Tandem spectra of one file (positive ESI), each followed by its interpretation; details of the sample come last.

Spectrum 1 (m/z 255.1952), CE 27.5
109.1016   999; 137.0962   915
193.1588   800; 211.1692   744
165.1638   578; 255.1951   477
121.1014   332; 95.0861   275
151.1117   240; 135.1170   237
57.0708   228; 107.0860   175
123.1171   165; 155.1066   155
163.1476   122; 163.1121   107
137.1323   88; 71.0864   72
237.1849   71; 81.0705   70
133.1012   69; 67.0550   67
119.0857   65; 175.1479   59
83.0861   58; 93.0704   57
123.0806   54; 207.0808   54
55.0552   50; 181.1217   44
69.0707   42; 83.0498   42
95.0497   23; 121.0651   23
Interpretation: Composition C15H27O3+; not identified further. Confidence 0.99.
Peak assignments: 55.0552 = C4H7+; 57.0708 = C4H9+; 67.0550 = C5H7+; 69.0707 = C5H9+; 71.0864 = C5H11+; 81.0705 = C6H9+; 83.0498 = C5H7O+; 83.0861 = C6H11+; 93.0704 = C7H9+; 95.0861 = C7H11+; 107.0860 = C8H11+; 109.1016 = C8H13+; 119.0857 = C9H11+; 121.1014 = C9H13+; 123.0806 = C8H11O+; 123.1171 = C9H15+; 133.1012 = C10H13+; 135.1170 = C10H15+; 137.0962 = C9H13O+; 137.1323 = C10H17+; 151.1117 = C10H15O+; 155.1066 = C9H15O2+; 163.1476 = C12H19+ (C3H8O3 lost); 165.1638 = C12H21+ (C3H6O3 lost); 175.1479 = C13H19+ (C2H8O3 lost); 181.1217 = C11H17O2+ (C4H10O lost); 193.1588 = C13H21O+ (C2H6O2 lost); 211.1692 = C13H23O2+ (C2H4O lost); 237.1849 = C15H25O2+ (H2O lost); 255.1951 = C15H27O3+ (precursor)

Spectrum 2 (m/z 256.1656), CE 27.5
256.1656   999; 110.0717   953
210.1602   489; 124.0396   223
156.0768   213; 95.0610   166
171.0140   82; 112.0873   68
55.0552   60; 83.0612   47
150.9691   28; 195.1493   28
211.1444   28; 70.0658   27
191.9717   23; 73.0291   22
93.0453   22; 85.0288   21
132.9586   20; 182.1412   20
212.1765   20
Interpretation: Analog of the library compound (CCCCCC(C)NC(Cc1cnc[nH]1)C(=O)O); mass difference +1.9793, +O -CH2. That gives C12H21N3O3 ([M+H]+). The formula is firmer than the structure.
Peak assignments: 83.0612 = C4H7N2+; 93.0453 = C5H5N2+; 95.0610 = C5H7N2+; 110.0717 = C5H8N3+; 112.0873 = C5H10N3+; 156.0768 = C6H10N3O2+; 210.1602 = C11H20N3O+ (CH2O2 lost); 212.1765 = C11H22N3O+ (CO2 lost); 256.1656 = C12H22N3O3+ (precursor)

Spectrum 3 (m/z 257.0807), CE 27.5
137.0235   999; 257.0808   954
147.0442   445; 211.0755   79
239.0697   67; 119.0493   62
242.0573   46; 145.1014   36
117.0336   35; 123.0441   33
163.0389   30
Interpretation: Level 2: isoliquiritigenin | C15H12O4 | [M+H]+ | c1(O)cc(O)ccc1C(=O)C=Cc1ccc(O)cc1 The spectrum does not separate it from Liquiritigenin (O=C1CC(c2ccc(O)cc2)Oc2cc(O)ccc21).
Peak assignments: 117.0336 = C8H5O+; 119.0493 = C8H7O+; 123.0441 = C7H7O2+; 137.0235 = C7H5O3+; 147.0442 = C9H7O2+; 163.0389 = C9H7O3+ (C6H6O lost); 211.0755 = C14H11O2+ (CH2O2 lost); 239.0697 = C15H11O3+ (H2O lost); 257.0808 = C15H13O4+ (precursor)

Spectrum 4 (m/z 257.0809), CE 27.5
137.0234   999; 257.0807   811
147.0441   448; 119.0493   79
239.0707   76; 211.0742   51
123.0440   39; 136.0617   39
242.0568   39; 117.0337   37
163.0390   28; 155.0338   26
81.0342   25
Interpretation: Putatively isoliquiritigenin (C15H12O4, [M+H]+): O=C(C=Cc1ccc(O)cc1)c1ccc(O)cc1O Could also be Liquiritigenin (O=C1CC(c2ccc(O)cc2)Oc2cc(O)ccc21).
Peak assignments: 117.0337 = C8H5O+; 119.0493 = C8H7O+; 123.0440 = C7H7O2+; 137.0234 = C7H5O3+; 147.0441 = C9H7O2+; 155.0338 = C7H7O4+; 163.0390 = C9H7O3+ (C6H6O lost); 239.0707 = C15H11O3+ (H2O lost); 257.0807 = C15H13O4+ (precursor)

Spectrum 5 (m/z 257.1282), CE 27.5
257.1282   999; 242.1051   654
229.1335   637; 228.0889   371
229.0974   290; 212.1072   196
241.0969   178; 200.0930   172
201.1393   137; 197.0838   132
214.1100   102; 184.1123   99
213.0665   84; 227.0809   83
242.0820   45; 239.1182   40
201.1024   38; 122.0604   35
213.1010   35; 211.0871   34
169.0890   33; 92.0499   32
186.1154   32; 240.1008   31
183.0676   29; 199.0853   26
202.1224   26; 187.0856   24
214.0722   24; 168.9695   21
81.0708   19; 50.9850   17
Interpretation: Composition C15H17N2O2+; not identified further. Confidence 1.00.
Peak assignments: 92.0499 = C6H6N+; 122.0604 = C7H8NO+; 184.1123 = C13H14N+ (C2H3NO2 lost); 197.0838 = C13H11NO+•; 201.1024 = C12H13N2O+ (C3H4O lost); 201.1393 = C13H17N2+ (C2O2 lost); 211.0871 = C13H11N2O+ (C2H6O lost); 212.1072 = C14H14NO+ (CH3NO lost); 213.0665 = C12H9N2O2+ (C3H8 lost); 214.1100 = C13H14N2O+•; 227.0809 = C13H11N2O2+ (C2H6 lost); 228.0889 = C13H12N2O2+•; 229.0974 = C13H13N2O2+ (C2H4 lost); 229.1335 = C14H17N2O+ (CO lost); 239.1182 = C15H15N2O+ (H2O lost); 241.0969 = C14H13N2O2+ (CH4 lost); 242.1051 = C14H14N2O2+•; 257.1282 = C15H17N2O2+ (precursor)

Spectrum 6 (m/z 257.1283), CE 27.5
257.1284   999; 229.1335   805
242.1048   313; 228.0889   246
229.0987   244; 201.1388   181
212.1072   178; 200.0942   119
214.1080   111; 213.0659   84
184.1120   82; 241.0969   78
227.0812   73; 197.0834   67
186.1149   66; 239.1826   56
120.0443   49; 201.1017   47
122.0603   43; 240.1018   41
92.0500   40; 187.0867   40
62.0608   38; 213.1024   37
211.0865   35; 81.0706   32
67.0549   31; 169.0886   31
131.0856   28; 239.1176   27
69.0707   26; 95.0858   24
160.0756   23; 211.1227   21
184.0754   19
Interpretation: Composition C15H17N2O2+; not identified further. Confidence 1.00.
Peak assignments: 62.0608 = C2H8NO+; 92.0500 = C6H6N+; 120.0443 = C7H6NO+; 122.0603 = C7H8NO+; 184.1120 = C13H14N+ (C2H3NO2 lost); 187.0867 = C11H11N2O+ (C4H6O lost); 200.0942 = C12H12N2O+•; 201.1017 = C12H13N2O+ (C3H4O lost); 201.1388 = C13H17N2+ (C2O2 lost); 211.0865 = C13H11N2O+ (C2H6O lost); 212.1072 = C14H14NO+ (CH3NO lost); 213.0659 = C12H9N2O2+ (C3H8 lost); 213.1024 = C13H13N2O+ (C2H4O lost); 227.0812 = C13H11N2O2+ (C2H6 lost); 228.0889 = C13H12N2O2+•; 229.1335 = C14H17N2O+ (CO lost); 240.1018 = C15H14NO2+ (NH3 lost); 241.0969 = C14H13N2O2+ (CH4 lost); 242.1048 = C14H14N2O2+•; 257.1284 = C15H17N2O2+ (precursor)

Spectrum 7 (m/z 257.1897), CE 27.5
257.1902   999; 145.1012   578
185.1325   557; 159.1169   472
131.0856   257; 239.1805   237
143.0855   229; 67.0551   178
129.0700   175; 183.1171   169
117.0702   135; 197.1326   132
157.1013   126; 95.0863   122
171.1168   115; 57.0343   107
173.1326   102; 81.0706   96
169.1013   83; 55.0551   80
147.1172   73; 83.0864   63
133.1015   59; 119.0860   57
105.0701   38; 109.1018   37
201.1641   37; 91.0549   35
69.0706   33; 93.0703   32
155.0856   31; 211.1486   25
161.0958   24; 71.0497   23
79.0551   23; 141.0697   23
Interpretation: Composition C18H25O+; not identified further. Confidence 1.00.
Peak assignments: 55.0551 = C4H7+; 57.0343 = C3H5O+; 67.0551 = C5H7+; 69.0706 = C5H9+; 81.0706 = C6H9+; 83.0864 = C6H11+; 91.0549 = C7H7+; 93.0703 = C7H9+; 95.0863 = C7H11+; 105.0701 = C8H9+; 109.1018 = C8H13+; 117.0702 = C9H9+; 119.0860 = C9H11+; 129.0700 = C10H9+; 131.0856 = C10H11+; 133.1015 = C10H13+; 143.0855 = C11H11+; 145.1012 = C11H13+; 147.1172 = C11H15+; 155.0856 = C12H11+; 157.1013 = C12H13+; 159.1169 = C12H15+ (C6H10O lost); 161.0958 = C11H13O+ (C7H12 lost); 169.1013 = C13H13+ (C5H12O lost); 171.1168 = C13H15+ (C5H10O lost); 173.1326 = C13H17+ (C5H8O lost); 183.1171 = C14H15+ (C4H10O lost); 185.1325 = C14H17+ (C4H8O lost); 197.1326 = C15H17+ (C3H8O lost); 201.1641 = C15H21+ (C3H4O lost); 211.1486 = C16H19+ (C2H6O lost); 239.1805 = C18H23+ (H2O lost); 257.1902 = C18H25O+ (precursor)

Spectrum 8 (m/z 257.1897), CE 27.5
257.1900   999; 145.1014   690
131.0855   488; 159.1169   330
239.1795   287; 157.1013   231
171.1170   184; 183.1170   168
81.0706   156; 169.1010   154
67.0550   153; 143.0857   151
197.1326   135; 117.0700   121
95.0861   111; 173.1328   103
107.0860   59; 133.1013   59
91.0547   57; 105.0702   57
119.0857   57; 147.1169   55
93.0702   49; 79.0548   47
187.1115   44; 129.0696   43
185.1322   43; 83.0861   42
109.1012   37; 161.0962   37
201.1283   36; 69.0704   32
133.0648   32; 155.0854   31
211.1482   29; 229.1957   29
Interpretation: Composition C18H25O+; not identified further. Confidence 1.00.
Peak assignments: 67.0550 = C5H7+; 69.0704 = C5H9+; 79.0548 = C6H7+; 81.0706 = C6H9+; 83.0861 = C6H11+; 91.0547 = C7H7+; 93.0702 = C7H9+; 95.0861 = C7H11+; 105.0702 = C8H9+; 107.0860 = C8H11+; 109.1012 = C8H13+; 117.0700 = C9H9+; 119.0857 = C9H11+; 129.0696 = C10H9+; 131.0855 = C10H11+; 133.0648 = C9H9O+; 133.1013 = C10H13+; 143.0857 = C11H11+; 145.1014 = C11H13+; 147.1169 = C11H15+; 155.0854 = C12H11+; 157.1013 = C12H13+; 159.1169 = C12H15+ (C6H10O lost); 161.0962 = C11H13O+ (C7H12 lost); 169.1010 = C13H13+ (C5H12O lost); 171.1170 = C13H15+ (C5H10O lost); 173.1328 = C13H17+ (C5H8O lost); 183.1170 = C14H15+ (C4H10O lost); 185.1322 = C14H17+ (C4H8O lost); 187.1115 = C13H15O+ (C5H10 lost); 197.1326 = C15H17+ (C3H8O lost); 201.1283 = C14H17O+ (C4H8 lost); 211.1482 = C16H19+ (C2H6O lost); 229.1957 = C17H25+ (CO lost); 239.1795 = C18H23+ (H2O lost); 257.1900 = C18H25O+ (precursor)

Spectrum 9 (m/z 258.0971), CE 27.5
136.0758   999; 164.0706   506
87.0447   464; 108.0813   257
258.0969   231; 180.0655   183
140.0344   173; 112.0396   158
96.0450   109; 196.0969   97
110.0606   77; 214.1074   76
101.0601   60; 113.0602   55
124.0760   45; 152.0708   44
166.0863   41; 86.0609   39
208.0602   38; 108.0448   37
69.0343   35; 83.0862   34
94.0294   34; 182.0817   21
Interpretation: Ion C11H16NO6+, likely [M+H]+ of C11H15NO6; structure open. Confidence 0.92.
Peak assignments: 87.0447 = C4H7O2+; 96.0450 = C5H6NO+; 101.0601 = C5H9O2+; 108.0813 = C7H10N+; 110.0606 = C6H8NO+; 112.0396 = C5H6NO2+; 113.0602 = C6H9O2+; 124.0760 = C7H10NO+; 136.0758 = C8H10NO+; 140.0344 = C6H6NO3+; 152.0708 = C8H10NO2+; 164.0706 = C9H10NO2+ (C2H6O4 lost); 166.0863 = C9H12NO2+ (C2H4O4 lost); 180.0655 = C9H10NO3+ (C2H6O3 lost); 196.0969 = C10H14NO3+ (CH2O3 lost); 214.1074 = C10H16NO4+ (CO2 lost); 258.0969 = C11H16NO6+ (precursor)
Candidates for C11H15NO6 [M+H]+, with the chance of each: COC(=O)C12C(=O)OC(C)C1(O)C(C)C(=O)N2C: 0.43; CC1(C)OC(=O)C(=CNCCCC(=O)O)C(=O)O1: 0.04; CCC1(O)C2=C(COOC1OC(C)=O)ONC=C2: 0.04; other: 0.49

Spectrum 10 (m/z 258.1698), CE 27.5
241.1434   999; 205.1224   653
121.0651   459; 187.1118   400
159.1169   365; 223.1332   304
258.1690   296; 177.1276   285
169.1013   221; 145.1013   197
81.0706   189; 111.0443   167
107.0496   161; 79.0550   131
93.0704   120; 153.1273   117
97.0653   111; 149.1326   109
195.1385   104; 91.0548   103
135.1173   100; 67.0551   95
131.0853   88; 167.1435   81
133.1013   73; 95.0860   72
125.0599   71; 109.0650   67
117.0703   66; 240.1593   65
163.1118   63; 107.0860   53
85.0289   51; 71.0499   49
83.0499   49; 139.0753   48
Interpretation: Composition C13H24NO4+; not identified further. Confidence 1.00.
Peak assignments: 67.0551 = C5H7+; 71.0499 = C4H7O+; 79.0550 = C6H7+; 81.0706 = C6H9+; 83.0499 = C5H7O+; 85.0289 = C4H5O2+; 91.0548 = C7H7+; 93.0704 = C7H9+; 95.0860 = C7H11+; 97.0653 = C6H9O+; 107.0496 = C7H7O+; 107.0860 = C8H11+; 109.0650 = C7H9O+; 111.0443 = C6H7O2+; 117.0703 = C9H9+; 121.0651 = C8H9O+; 125.0599 = C7H9O2+; 131.0853 = C10H11+; 133.1013 = C10H13+; 135.1173 = C10H15+; 139.0753 = C8H11O2+; 145.1013 = C11H13+; 149.1326 = C11H17+; 153.1273 = C10H17O+; 159.1169 = C12H15+ (CH9NO4 lost); 163.1118 = C11H15O+ (C2H9NO3 lost); 167.1435 = C11H19O+ (C2H5NO3 lost); 169.1013 = C13H13+ (H11NO4 lost); 177.1276 = C12H17O+ (CH7NO3 lost); 187.1118 = C13H15O+ (H9NO3 lost); 195.1385 = C12H19O2+ (CH5NO2 lost); 205.1224 = C13H17O2+ (2 H2O + NH3 lost); 223.1332 = C13H19O3+ (H2O + NH3 lost); 240.1593 = C13H22NO3+ (H2O lost); 241.1434 = C13H21O4+ (NH3 lost); 258.1690 = C13H24NO4+ (precursor)

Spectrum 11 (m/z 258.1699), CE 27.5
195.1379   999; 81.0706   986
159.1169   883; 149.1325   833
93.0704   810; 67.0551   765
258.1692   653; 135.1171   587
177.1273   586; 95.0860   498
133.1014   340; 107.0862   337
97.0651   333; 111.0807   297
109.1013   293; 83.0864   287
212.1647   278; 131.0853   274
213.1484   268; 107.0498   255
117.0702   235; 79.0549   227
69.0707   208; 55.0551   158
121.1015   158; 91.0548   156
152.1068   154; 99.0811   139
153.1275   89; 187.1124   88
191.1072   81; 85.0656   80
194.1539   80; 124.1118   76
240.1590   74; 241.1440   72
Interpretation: Composition C13H24NO4+; not identified further. Confidence 0.97.
Peak assignments: 55.0551 = C4H7+; 67.0551 = C5H7+; 69.0707 = C5H9+; 79.0549 = C6H7+; 81.0706 = C6H9+; 83.0864 = C6H11+; 85.0656 = C5H9O+; 91.0548 = C7H7+; 93.0704 = C7H9+; 95.0860 = C7H11+; 97.0651 = C6H9O+; 99.0811 = C6H11O+; 107.0498 = C7H7O+; 107.0862 = C8H11+; 109.1013 = C8H13+; 111.0807 = C7H11O+; 117.0702 = C9H9+; 121.1015 = C9H13+; 124.1118 = C8H14N+; 131.0853 = C10H11+; 133.1014 = C10H13+; 135.1171 = C10H15+; 149.1325 = C11H17+; 152.1068 = C9H14NO+; 153.1275 = C10H17O+; 159.1169 = C12H15+ (CH9NO4 lost); 177.1273 = C12H17O+ (CH7NO3 lost); 187.1124 = C13H15O+ (H9NO3 lost); 191.1072 = C12H15O2+ (CH9NO2 lost); 194.1539 = C12H20NO+ (CH2O2 + H2O lost); 195.1379 = C12H19O2+ (CH5NO2 lost); 212.1647 = C12H22NO2+ (CH2O2 lost); 213.1484 = C12H21O3+ (CH3NO lost); 240.1590 = C13H22NO3+ (H2O lost); 241.1440 = C13H21O4+ (NH3 lost); 258.1692 = C13H24NO4+ (precursor)

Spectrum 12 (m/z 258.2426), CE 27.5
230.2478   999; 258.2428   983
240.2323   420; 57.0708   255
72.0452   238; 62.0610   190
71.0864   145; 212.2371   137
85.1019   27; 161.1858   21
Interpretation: Ion C15H32NO2+, likely [M+H]+ of C15H31NO2; structure open. Confidence 0.93.
Peak assignments: 57.0708 = C4H9+; 62.0610 = C2H8NO+; 71.0864 = C5H11+; 72.0452 = C3H6NO+; 212.2371 = C14H30N+ (CH2O2 lost); 230.2478 = C14H32NO+ (CO lost); 240.2323 = C15H30NO+ (H2O lost); 258.2428 = C15H32NO2+ (precursor)
Candidates for C15H31NO2 [M+H]+, with the chance of each: CCCCCCCCCCCCN(C=O)CCO (in silico): 0.20; other: 0.80

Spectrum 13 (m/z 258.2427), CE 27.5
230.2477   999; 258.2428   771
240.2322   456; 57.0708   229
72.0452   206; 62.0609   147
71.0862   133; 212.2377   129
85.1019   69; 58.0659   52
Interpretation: Ion C15H32NO2+, likely [M+H]+ of C15H31NO2; structure open. Confidence 0.93.
Peak assignments: 57.0708 = C4H9+; 58.0659 = C3H8N+; 62.0609 = C2H8NO+; 71.0862 = C5H11+; 72.0452 = C3H6NO+; 85.1019 = C6H13+; 212.2377 = C14H30N+ (CH2O2 lost); 230.2477 = C14H32NO+ (CO lost); 240.2322 = C15H30NO+ (H2O lost); 258.2428 = C15H32NO2+ (precursor)
Candidates for C15H31NO2 [M+H]+, with the chance of each: CCCCCCCCCCCCN(C=O)CCO (in silico): 0.20; other: 0.80

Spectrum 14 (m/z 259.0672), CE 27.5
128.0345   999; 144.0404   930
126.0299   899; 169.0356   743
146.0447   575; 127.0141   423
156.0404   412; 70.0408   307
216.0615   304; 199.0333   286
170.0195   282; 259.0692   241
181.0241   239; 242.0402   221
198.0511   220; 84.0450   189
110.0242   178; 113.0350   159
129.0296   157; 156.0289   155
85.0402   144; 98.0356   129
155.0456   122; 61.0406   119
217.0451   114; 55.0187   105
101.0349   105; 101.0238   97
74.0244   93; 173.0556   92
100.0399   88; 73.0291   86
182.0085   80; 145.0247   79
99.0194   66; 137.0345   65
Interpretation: Tentative composition C8H11N4O6+. Confidence 0.66.
Peak assignments: 55.0187 = C3H3O+; 73.0291 = C3H5O2+; 74.0244 = C2H4NO2+; 84.0450 = C4H6NO+; 85.0402 = C3H5N2O+; 98.0356 = C3H4N3O+; 99.0194 = C3H3N2O2+; 100.0399 = C4H6NO2+; 101.0238 = C4H5O3+; 101.0349 = C3H5N2O2+; 110.0242 = C5H4NO2+; 113.0350 = C4H5N2O2+; 126.0299 = C4H4N3O2+; 127.0141 = C4H3N2O3+; 128.0345 = C5H6NO3+; 129.0296 = C4H5N2O3+; 137.0345 = C6H5N2O2+; 144.0404 = C4H6N3O3+; 145.0247 = C4H5N2O4+; 146.0447 = C5H8NO4+; 155.0456 = C6H7N2O3+; 156.0289 = C6H6NO4+; 156.0404 = C5H6N3O3+; 169.0356 = C5H5N4O3+ (C3H6O3 lost); 170.0195 = C5H4N3O4+ (C3H7NO2 lost); 173.0556 = C6H9N2O4+ (C2H2N2O2 lost); 181.0241 = C7H5N2O4+ (CH6N2O2 lost); 182.0085 = C7H4NO5+ (CH7N3O lost); 198.0511 = C7H8N3O4+ (CH3NO2 lost); 216.0615 = C7H10N3O5+ (HNCO lost); 217.0451 = C7H9N2O6+ (CH2N2 lost); 242.0402 = C8H8N3O6+ (NH3 lost); 259.0692 = C8H11N4O6+ (precursor)
Candidates for C8H10N4O6 [M+H]+, with the chance of each: 3,7,9-tris(hydroxymethyl)purine-2,6,8-trione, O=c1[nH]c(=O)n(CO)c2c1n(CO)c(=O)n2CO: 0.13; 1,3,7-tris(hydroxymethyl)-9H-purine-2,6,8-trione, O=c1c2c([nH]c(=O)n2CO)n(CO)c(=O)n1CO: 0.04; other: 0.83

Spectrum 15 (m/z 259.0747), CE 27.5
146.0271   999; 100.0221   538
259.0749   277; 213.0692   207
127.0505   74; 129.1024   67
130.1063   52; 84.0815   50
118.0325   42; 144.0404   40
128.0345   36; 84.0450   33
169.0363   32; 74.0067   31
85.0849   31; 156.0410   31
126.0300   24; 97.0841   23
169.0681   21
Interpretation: Composition C10H15N2O4S+; not identified further. Class: Carboxylic acids and derivatives. Confidence 0.99.
Peak assignments: 84.0815 = C5H10N+; 100.0221 = C4H6NS+; 118.0325 = C4H8NOS+; 127.0505 = C5H7N2O2+; 129.1024 = C6H13N2O+; 146.0271 = C5H8NO2S+; 213.0692 = C9H13N2O2S+ (CH2O2 lost); 259.0749 = C10H15N2O4S+ (precursor)

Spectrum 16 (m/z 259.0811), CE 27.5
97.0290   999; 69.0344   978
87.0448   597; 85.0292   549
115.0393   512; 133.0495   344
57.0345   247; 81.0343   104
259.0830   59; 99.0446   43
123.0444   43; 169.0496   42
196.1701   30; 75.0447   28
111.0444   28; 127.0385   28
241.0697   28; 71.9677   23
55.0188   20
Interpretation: Composition C11H15O7+; not identified further. Confidence 1.00.
Peak assignments: 57.0345 = C3H5O+; 69.0344 = C4H5O+; 81.0343 = C5H5O+; 85.0292 = C4H5O2+; 87.0448 = C4H7O2+; 97.0290 = C5H5O2+; 99.0446 = C5H7O2+; 115.0393 = C5H7O3+; 123.0444 = C7H7O2+; 133.0495 = C5H9O4+; 169.0496 = C8H9O4+ (C3H6O3 lost); 259.0830 = C11H15O7+ (precursor)

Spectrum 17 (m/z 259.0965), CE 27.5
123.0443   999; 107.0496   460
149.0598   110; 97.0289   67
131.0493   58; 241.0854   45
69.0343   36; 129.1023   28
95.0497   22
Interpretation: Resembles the [M+H]+ spectrum of Afzelechin (Oc1ccc(C2Oc3cc(O)cc(O)c3CC2O)cc1, m/z 275.0914); the precursor differs by -O. Ion C15H15O4+, neutral C15H14O4. Likely change: one oxygen fewer (a deoxy form). The scaffold is a hypothesis.
Peak assignments: 95.0497 = C6H7O+; 97.0289 = C5H5O2+; 107.0496 = C7H7O+; 123.0443 = C7H7O2+; 131.0493 = C9H7O+; 149.0598 = C9H9O2+; 241.0854 = C15H13O3+ (H2O lost)

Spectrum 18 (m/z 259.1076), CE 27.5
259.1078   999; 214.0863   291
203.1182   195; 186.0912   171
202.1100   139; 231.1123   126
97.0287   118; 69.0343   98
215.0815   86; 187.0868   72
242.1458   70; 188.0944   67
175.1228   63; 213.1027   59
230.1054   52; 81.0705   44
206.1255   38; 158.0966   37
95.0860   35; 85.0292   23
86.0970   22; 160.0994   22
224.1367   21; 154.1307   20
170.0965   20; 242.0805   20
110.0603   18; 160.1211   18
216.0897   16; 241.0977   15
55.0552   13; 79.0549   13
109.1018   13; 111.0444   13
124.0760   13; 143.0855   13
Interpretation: Ion C14H15N2O3+, likely [M+H]+ of C14H14N2O3; structure open. Confidence 0.92.
Peak assignments: 55.0552 = C4H7+; 69.0343 = C4H5O+; 79.0549 = C6H7+; 81.0705 = C6H9+; 85.0292 = C4H5O2+; 95.0860 = C7H11+; 97.0287 = C5H5O2+; 110.0603 = C6H8NO+; 111.0444 = C6H7O2+; 124.0760 = C7H10NO+; 143.0855 = C11H11+; 158.0966 = C11H12N+; 170.0965 = C12H12N+ (C2H3NO3 lost); 175.1228 = C11H15N2+ (C3O3 lost); 186.0912 = C12H12NO+ (C2H3NO2 lost); 187.0868 = C11H11N2O+ (C3H4O2 lost); 188.0944 = C11H12N2O+•; 202.1100 = C12H14N2O+•; 203.1182 = C12H15N2O+ (C2O2 lost); 213.1027 = C13H13N2O+ (CH2O2 lost); 214.0863 = C13H12NO2+ (CH3NO lost); 215.0815 = C12H11N2O2+ (C2H4O lost); 230.1054 = C13H14N2O2+•; 231.1123 = C13H15N2O2+ (CO lost); 241.0977 = C14H13N2O2+ (H2O lost); 259.1078 = C14H15N2O3+ (precursor)

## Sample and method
Species named by the depositors: Astragalus membranaceus
MS platform: Q Exactive
Project: Reference metabolome of Astragalus membranaceus, several tissues, redundant spectra removed
